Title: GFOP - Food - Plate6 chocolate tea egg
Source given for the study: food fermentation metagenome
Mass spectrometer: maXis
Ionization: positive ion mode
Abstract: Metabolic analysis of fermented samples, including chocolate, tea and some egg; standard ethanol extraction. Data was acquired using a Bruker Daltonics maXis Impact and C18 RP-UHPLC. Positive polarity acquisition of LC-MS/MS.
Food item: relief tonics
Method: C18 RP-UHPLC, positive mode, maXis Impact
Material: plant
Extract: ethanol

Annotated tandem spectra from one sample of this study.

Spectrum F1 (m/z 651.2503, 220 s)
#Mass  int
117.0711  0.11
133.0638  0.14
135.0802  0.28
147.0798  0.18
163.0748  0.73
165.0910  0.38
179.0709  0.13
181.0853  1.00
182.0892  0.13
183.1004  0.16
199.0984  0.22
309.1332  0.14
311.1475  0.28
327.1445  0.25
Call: The ion is C28H43O17+. (p = 0.92).
Peak assignments: m/z 135.0802 C9H11O+ | m/z 147.0798 C10H11O+ | m/z 163.0748 C10H11O2+ | m/z 165.0910 C10H13O2+ | m/z 179.0709 C10H11O3+ | m/z 181.0853 C10H13O3+ | m/z 309.1332 C16H21O6+ | m/z 327.1445 C16H23O7+

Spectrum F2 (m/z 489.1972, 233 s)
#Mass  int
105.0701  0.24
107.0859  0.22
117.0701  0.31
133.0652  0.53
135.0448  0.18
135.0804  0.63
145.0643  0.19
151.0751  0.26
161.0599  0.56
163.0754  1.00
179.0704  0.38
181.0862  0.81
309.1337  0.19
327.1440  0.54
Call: The ion is C22H33O12+. (p = 0.99).
Peak assignments: m/z 105.0701 C8H9+ | m/z 107.0859 C8H11+ | m/z 117.0701 C9H9+ | m/z 133.0652 C9H9O+ | m/z 135.0448 C8H7O2+ | m/z 135.0804 C9H11O+ | m/z 145.0643 C10H9O+ | m/z 151.0751 C9H11O2+ | m/z 161.0599 C10H9O2+ | m/z 163.0754 C10H11O2+ | m/z 179.0704 C10H11O3+ | m/z 181.0862 C10H13O3+ | m/z 309.1337 C16H21O6+ (C6H12O6 lost) | m/z 327.1440 C16H23O7+ (C6H10O5 lost)

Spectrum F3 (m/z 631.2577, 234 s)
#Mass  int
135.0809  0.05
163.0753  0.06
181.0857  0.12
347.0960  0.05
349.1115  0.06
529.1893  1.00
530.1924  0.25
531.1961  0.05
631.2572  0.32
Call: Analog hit: Kanokoside D | CC(C)CC(=O)OC1OC=C(COC2OC(COC3OC(CO)C(O)C(O)C3O)C(O)C(O)C2O)C2CC(O)C(CO)C12 | [M+Na]+ | delta -15.9949 | -O. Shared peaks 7, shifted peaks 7. Ion C27H44NaO15+, neutral C27H44O15. Reads as one oxygen fewer (a deoxy form). The formula is firmer than the structure.
Peak assignments: m/z 135.0809 C9H11O+ | m/z 163.0753 C10H11O2+ | m/z 181.0857 C10H13O3+ | m/z 347.0960 C12H20NaO10+ | m/z 349.1115 C12H22NaO10+ | m/z 529.1893 C22H34NaO13+ (C5H10O2 lost) | m/z 631.2572 C27H44NaO15+ precursor
